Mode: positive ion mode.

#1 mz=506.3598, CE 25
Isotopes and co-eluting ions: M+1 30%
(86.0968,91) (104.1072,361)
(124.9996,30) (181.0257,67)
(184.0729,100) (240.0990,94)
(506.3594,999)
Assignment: [M+H]+ of LPC O-18:2, C26H52NO6P. RT = 135 s.
Assigned peaks: 86.0968: C5H12N+ | 104.1072: C5H14NO+ | 124.9996: C2H6O4P+ | 181.0257: C5H10O5P+ | 184.0729: C5H15NO4P+ | 240.0990: C8H19NO5P+ | 506.3594: C26H53NO6P+ (precursor)

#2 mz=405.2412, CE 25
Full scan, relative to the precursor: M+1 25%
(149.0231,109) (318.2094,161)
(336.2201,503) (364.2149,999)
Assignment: Formula only (level 4): ion C19H37N2O5S+; adduct uncertain. RT = 136 s.
Assigned peaks: 149.0231: C8H5O3+ | 318.2094: C16H32NO3S+ loss of C3H5NO2 | 336.2201: C16H34NO4S+ loss of C3H3NO | 364.2149: C17H34NO5S+ loss of C2H3N

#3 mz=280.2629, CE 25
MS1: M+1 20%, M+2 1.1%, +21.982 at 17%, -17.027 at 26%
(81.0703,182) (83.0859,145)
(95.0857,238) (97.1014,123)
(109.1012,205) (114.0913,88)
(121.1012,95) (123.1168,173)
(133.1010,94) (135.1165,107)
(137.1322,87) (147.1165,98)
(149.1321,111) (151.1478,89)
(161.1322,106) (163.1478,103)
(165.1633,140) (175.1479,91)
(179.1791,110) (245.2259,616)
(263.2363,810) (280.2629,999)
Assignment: Composition C18H34NO+; not identified further. RT = 136 s.
Assigned peaks: 81.0703: C6H9+ loss of C12H25NO | 83.0859: C6H11+ loss of C12H23NO | 95.0857: C7H11+ loss of C11H23NO | 97.1014: C7H13+ loss of C11H21NO | 109.1012: C8H13+ loss of C10H21NO | 114.0913: C6H12NO+ loss of C12H22 | 121.1012: C9H13+ loss of C9H21NO | 123.1168: C9H15+ loss of C9H19NO | 133.1010: C10H13+ loss of C8H21NO | 135.1165: C10H15+ loss of C8H19NO | 137.1322: C10H17+ loss of C8H17NO | 147.1165: C11H15+ loss of C7H19NO | 149.1321: C11H17+ loss of C7H17NO | 151.1478: C11H19+ loss of C7H15NO | 163.1478: C12H19+ loss of C6H15NO | 165.1633: C12H21+ loss of C6H13NO | 179.1791: C13H23+ loss of C5H11NO | 245.2259: C18H29+ loss of H2O + NH3 | 263.2363: C18H31O+ loss of NH3 | 280.2629: C18H34NO+ (precursor)

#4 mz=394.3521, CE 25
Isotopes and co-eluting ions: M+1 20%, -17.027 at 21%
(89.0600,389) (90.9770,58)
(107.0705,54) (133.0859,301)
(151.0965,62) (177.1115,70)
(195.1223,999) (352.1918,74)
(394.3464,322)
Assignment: C21H48NO5+; most likely C21H44O5 as [M+NH4]+. No structure assigned. Likely class: Organooxygen compounds. RT = 139 s.
Possible structures for C21H44O5 [M+NH4]+ (probability): 2-[2-[2-(2-tridecoxyethoxy)ethoxy]ethoxy]ethanol, CCCCCCCCCCCCCOCCOCCOCCOCCO, p=0.13 | 2-[2-[2-(2-tridecan-7-yloxyethoxy)ethoxy]ethoxy]ethanol, CCCCCCC(CCCCCC)OCCOCCOCCOCCO, p=0.06 | CCCCCCCCCCCC(C)OCCOCCOCCOCCO (in silico), p=0.04 | not listed, p=0.77
Assigned peaks: 107.0705: C4H11O3+ | 151.0965: C6H15O4+ | 195.1223: C8H19O5+ loss of C13H29N

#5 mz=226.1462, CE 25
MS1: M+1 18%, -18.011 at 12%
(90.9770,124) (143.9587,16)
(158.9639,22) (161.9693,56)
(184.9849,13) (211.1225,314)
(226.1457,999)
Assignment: Not annotated. RT = 141 s

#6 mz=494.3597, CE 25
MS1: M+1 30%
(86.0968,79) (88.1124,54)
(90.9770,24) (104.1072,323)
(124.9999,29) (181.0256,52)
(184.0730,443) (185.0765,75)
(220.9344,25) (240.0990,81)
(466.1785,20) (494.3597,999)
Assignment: C25H53NO6P+; most likely C25H52NO6P as [M+H]+. No structure assigned. Likely class: Glycerophospholipids. RT = 141 s.
Assigned peaks: 86.0968: C5H12N+ | 88.1124: C5H14N+ | 104.1072: C5H14NO+ | 124.9999: C2H6O4P+ | 181.0256: C5H10O5P+ | 184.0730: C5H15NO4P+ | 240.0990: C8H19NO5P+ | 494.3597: C25H53NO6P+ (precursor)

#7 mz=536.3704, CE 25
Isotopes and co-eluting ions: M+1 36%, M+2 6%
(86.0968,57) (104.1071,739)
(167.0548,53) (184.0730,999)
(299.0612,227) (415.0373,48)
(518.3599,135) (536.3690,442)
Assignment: Level 3: LPC 19:1 | C27H54NO7P | [M+H]+. RT = 143 s.
Assigned peaks: 86.0968: C5H12N+ | 104.1071: C5H14NO+ | 184.0730: C5H15NO4P+ | 518.3599: C27H53NO6P+ loss of H2O | 536.3690: C27H55NO7P+ (precursor)

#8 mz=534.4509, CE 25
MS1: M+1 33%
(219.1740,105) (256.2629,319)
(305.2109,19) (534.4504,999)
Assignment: Ion formula probably C33H60NO4+. RT = 145 s.
Assigned peaks: 219.1740: C15H23O+ | 256.2629: C16H34NO+ | 305.2109: C19H29O3+ | 534.4504: C33H60NO4+ (precursor)

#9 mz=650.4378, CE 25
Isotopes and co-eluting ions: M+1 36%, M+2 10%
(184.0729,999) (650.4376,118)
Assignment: Composition C33H65NO9P+; not identified further. Likely class: Glycerophospholipids. RT = 145 s.
Assigned peaks: 184.0729: C5H15NO4P+ | 650.4376: C33H65NO9P+ (precursor)

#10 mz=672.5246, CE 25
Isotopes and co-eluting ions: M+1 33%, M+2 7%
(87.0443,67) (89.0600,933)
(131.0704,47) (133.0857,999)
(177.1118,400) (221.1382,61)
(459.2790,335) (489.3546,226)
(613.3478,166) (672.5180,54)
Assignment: C34H74NO11+; most likely C34H70O11 as [M+NH4]+. No structure assigned. Likely class: Organooxygen compounds. RT = 147 s.
Possible structures for C34H70O11 [M+NH4]+ (probability): CCCCCCCCCCCCCCOCCOCCOCCOCCOCCOCCOCCOCCOCCOCCO, p=0.28 | CCCCCCCCCCCCC(C)OCCOCCOCCOCCOCCOCCOCCOCCOCCOCCO (in silico), p=0.05 | not listed, p=0.67
Assigned peaks: 87.0443: C4H7O2+ | 89.0600: C4H9O2+ | 131.0704: C6H11O3+ | 133.0857: C6H13O3+ | 177.1118: C8H17O4+ | 221.1382: C10H21O5+ | 459.2790: C20H43O11+

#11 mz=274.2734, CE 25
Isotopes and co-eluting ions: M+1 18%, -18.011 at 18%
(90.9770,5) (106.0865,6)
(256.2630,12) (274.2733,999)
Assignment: Composition C16H36NO2+; not identified further. RT = 149 s.
Possible structures (probability): Palmitic acid, CCCCCCCCCCCCCCCC(=O)O as [M+NH4]+, p=0.15 | Lauryldiethanolamine, CCCCCCCCCCCCN(CCO)CCO as [M+H]+, p=0.05 | not listed, p=0.80
Assigned peaks: 106.0865: C4H12NO2+ loss of C12H24 | 256.2630: C16H34NO+ loss of H2O | 274.2733: C16H36NO2+ (precursor)

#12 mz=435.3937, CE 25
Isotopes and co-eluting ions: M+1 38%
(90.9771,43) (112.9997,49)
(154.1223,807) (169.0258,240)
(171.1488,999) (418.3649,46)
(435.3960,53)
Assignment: Composition C27H51N2O2+; not identified further. RT = 152 s.
Assigned peaks: 154.1223: C9H16NO+ | 171.1488: C9H19N2O+ | 435.3960: C27H51N2O2+ (precursor)

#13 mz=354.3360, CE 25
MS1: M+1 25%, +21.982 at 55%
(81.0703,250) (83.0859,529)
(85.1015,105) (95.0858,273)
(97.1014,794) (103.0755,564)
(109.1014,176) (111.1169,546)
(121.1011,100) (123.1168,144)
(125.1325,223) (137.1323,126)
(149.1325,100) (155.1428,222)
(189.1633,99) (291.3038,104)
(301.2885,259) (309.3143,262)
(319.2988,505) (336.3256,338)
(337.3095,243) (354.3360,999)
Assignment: Composition C22H44NO2+; not identified further. RT = 152 s.
Assigned peaks: 81.0703: C6H9+ | 83.0859: C6H11+ | 85.1015: C6H13+ | 95.0858: C7H11+ | 97.1014: C7H13+ | 103.0755: C5H11O2+ | 109.1014: C8H13+ | 111.1169: C8H15+ | 121.1011: C9H13+ | 123.1168: C9H15+ | 125.1325: C9H17+ | 137.1323: C10H17+ | 149.1325: C11H17+ | 155.1428: C10H19O+ loss of C12H25NO | 189.1633: C14H21+ loss of C8H23NO2 | 301.2885: C22H37+ loss of 2 H2O + NH3 | 319.2988: C22H39O+ loss of H2O + NH3 | 336.3256: C22H42NO+ loss of H2O | 337.3095: C22H41O2+ loss of NH3 | 354.3360: C22H44NO2+ (precursor)

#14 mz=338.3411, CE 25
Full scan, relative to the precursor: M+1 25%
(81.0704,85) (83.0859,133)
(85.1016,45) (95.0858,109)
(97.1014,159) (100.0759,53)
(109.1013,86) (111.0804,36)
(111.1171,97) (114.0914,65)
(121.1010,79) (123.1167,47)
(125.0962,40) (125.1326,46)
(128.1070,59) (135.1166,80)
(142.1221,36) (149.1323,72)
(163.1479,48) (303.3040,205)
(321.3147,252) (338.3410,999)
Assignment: C22H44NO+; most likely C22H43NO as [M+H]+. No structure assigned. Likely class: Fatty Acyls. RT = 152 s.
Assigned peaks: 81.0704: C6H9+ | 83.0859: C6H11+ | 85.1016: C6H13+ | 95.0858: C7H11+ | 97.1014: C7H13+ | 100.0759: C5H10NO+ | 109.1013: C8H13+ | 111.0804: C7H11O+ | 111.1171: C8H15+ | 114.0914: C6H12NO+ | 121.1010: C9H13+ | 123.1167: C9H15+ | 125.0962: C8H13O+ | 125.1326: C9H17+ | 128.1070: C7H14NO+ | 135.1166: C10H15+ | 142.1221: C8H16NO+ loss of C14H28 | 149.1323: C11H17+ loss of C11H27NO | 163.1479: C12H19+ loss of C10H25NO | 303.3040: C22H39+ loss of H2O + NH3 | 321.3147: C22H41O+ loss of NH3 | 338.3410: C22H44NO+ (precursor)

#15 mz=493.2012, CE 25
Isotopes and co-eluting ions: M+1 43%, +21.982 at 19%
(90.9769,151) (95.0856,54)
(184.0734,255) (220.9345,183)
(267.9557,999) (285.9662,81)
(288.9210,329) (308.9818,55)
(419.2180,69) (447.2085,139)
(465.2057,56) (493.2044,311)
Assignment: Unassigned. RT = 157 s

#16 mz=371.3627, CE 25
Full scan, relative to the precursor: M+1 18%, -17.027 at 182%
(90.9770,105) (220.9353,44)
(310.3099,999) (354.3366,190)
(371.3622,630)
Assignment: C22H47N2O2+; most likely C22H46N2O2 as [M+H]+. No structure assigned. RT = 159 s.
Possible structures for C22H46N2O2 [M+H]+ (probability): N-[2-(2-hydroxyethylamino)ethyl]octadecanamide, CCCCCCCCCCCCCCCCCC(=O)NCCNCCO, p=0.43 | N-(2-aminoethyl)-N-(2-hydroxyethyl)octadecanamide, CCCCCCCCCCCCCCCCCC(=O)N(CCN)CCO, p=0.16 | not listed, p=0.41
Assigned peaks: 310.3099: C20H40NO+ loss of C2H7NO | 354.3366: C22H44NO2+ loss of NH3 | 371.3622: C22H47N2O2+ (precursor)

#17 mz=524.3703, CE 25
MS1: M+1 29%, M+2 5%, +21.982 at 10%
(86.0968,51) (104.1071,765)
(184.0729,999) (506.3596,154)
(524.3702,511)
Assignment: Fragments are those of a lysophosphatidylcholine. Mass fits LPC 18:0, C26H54NO7P, as [M+H]+. The spectrum gives chain length, not branching or attachment site. RT = 159 s.
Assigned peaks: 86.0968: C5H12N+ | 104.1071: C5H14NO+ | 184.0729: C5H15NO4P+ | 506.3596: C26H53NO6P+ loss of H2O | 524.3702: C26H55NO7P+ (precursor)

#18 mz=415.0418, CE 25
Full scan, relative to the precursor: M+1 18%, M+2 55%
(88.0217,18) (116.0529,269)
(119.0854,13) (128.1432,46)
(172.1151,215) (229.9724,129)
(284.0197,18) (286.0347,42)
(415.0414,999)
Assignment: No annotation. RT = 160 s

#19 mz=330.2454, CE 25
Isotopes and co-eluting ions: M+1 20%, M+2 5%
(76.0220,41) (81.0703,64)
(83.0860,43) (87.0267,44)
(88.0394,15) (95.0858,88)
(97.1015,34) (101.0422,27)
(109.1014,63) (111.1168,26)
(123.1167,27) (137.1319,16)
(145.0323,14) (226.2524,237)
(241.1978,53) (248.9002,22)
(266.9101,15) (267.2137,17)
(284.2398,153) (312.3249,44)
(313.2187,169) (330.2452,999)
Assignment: C18H36NO2S+; most likely C18H35NO2S as [M+H]+. No structure assigned. Likely class: Carboxylic acids and derivatives. RT = 161 s.
Possible structures for C18H35NO2S [M+H]+ (probability): CCCCCCCCCCCCCCC1NC(C(=O)O)CS1 (in silico), p=0.20 | not listed, p=0.80
Assigned peaks: 76.0220: C2H6NS+ | 81.0703: C6H9+ | 83.0860: C6H11+ | 87.0267: C4H7S+ | 88.0394: C3H6NO2+ | 95.0858: C7H11+ | 97.1015: C7H13+ | 101.0422: C5H9S+ | 109.1014: C8H13+ | 111.1168: C8H15+ | 123.1167: C9H15+ | 137.1319: C10H17+ loss of C8H19NO2S | 145.0323: C6H9O2S+ loss of C12H27N | 226.2524: C15H32N+ loss of C3H4O2S | 241.1978: C15H29S+ loss of C3H7NO2 | 267.2137: C17H31S+ loss of CH5NO2 | 330.2452: C18H36NO2S+ (precursor)

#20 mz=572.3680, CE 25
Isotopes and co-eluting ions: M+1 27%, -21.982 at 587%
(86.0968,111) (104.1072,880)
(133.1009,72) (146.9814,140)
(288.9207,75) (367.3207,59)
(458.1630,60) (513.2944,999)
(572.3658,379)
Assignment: C28H56NNaO7P+; most likely C28H56NO7P as [M+Na]+. No structure assigned. Likely class: Glycerophospholipids. RT = 163 s.
Assigned peaks: 86.0968: C5H12N+ | 104.1072: C5H14NO+ | 133.1009: C10H13+ | 146.9814: C2H5NaO4P+ | 367.3207: C23H43O3+ | 513.2944: C25H47NaO7P+ loss of C3H9N | 572.3658: C28H56NNaO7P+ (precursor)

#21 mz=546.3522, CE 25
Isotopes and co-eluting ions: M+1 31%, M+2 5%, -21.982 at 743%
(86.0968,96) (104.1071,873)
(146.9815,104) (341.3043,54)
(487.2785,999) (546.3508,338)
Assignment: Lipid LPC 18:0 (C26H54NO7P, [M+Na]+), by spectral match. Belongs to lysophosphatidylcholine. RT = 164 s.
Assigned peaks: 86.0968: C5H12N+ | 104.1071: C5H14NO+ | 146.9815: C2H5NaO4P+ | 341.3043: C21H41O3+ | 487.2785: C23H45NaO7P+ loss of C3H9N | 546.3508: C26H54NNaO7P+ (precursor)

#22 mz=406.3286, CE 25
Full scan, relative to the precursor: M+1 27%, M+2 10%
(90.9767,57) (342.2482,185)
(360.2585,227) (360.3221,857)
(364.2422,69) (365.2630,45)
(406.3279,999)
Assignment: No annotation. RT = 165 s

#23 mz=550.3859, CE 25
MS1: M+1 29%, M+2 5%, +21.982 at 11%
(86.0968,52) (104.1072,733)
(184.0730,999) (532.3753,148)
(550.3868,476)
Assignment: Level 3: LPC 20:1 | C28H56NO7P | [M+H]+. RT = 166 s.
Assigned peaks: 86.0968: C5H12N+ | 104.1072: C5H14NO+ | 184.0730: C5H15NO4P+ | 532.3753: C28H55NO6P+ loss of H2O | 550.3868: C28H57NO7P+ (precursor)

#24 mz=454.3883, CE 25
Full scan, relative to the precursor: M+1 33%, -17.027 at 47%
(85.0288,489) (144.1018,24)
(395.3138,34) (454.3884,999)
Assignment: acylcarnitine; CAR 20:1; C27H51NO4; [M+H]+. The chain is known only by its carbons and double bonds. RT = 168 s.
Assigned peaks: 85.0288: C4H5O2+ | 144.1018: C7H14NO2+ | 454.3884: C27H52NO4+ (precursor)

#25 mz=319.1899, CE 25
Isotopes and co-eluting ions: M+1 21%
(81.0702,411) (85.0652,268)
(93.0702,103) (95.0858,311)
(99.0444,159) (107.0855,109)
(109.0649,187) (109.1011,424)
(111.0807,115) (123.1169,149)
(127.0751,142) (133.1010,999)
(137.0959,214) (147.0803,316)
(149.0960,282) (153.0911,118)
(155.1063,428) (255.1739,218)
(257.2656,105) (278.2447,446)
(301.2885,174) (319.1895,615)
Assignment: Composition C19H27O4+; not identified further. RT = 168 s.
Assigned peaks: 81.0702: C6H9+ | 85.0652: C5H9O+ | 93.0702: C7H9+ | 95.0858: C7H11+ | 99.0444: C5H7O2+ | 107.0855: C8H11+ | 109.0649: C7H9O+ | 109.1011: C8H13+ | 111.0807: C7H11O+ | 123.1169: C9H15+ loss of C10H12O4 | 127.0751: C7H11O2+ loss of C12H16O2 | 133.1010: C10H13+ loss of C9H14O4 | 137.0959: C9H13O+ loss of C10H14O3 | 147.0803: C10H11O+ loss of C9H16O3 | 149.0960: C10H13O+ loss of C9H14O3 | 153.0911: C9H13O2+ loss of C10H14O2 | 155.1063: C9H15O2+ loss of C10H12O2 | 255.1739: C18H23O+ loss of CH2O2 + H2O | 319.1895: C19H27O4+ (precursor)

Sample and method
Sample origin: Homo sapiens
MS platform: ABI Sciex 6600 TripleTOF
Study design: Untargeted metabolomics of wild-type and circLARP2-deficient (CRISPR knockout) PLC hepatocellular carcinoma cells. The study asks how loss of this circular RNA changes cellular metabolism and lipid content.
Material: Cultured cells
Strain: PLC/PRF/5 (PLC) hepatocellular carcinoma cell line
Genotype: circLARP2 knockout
Run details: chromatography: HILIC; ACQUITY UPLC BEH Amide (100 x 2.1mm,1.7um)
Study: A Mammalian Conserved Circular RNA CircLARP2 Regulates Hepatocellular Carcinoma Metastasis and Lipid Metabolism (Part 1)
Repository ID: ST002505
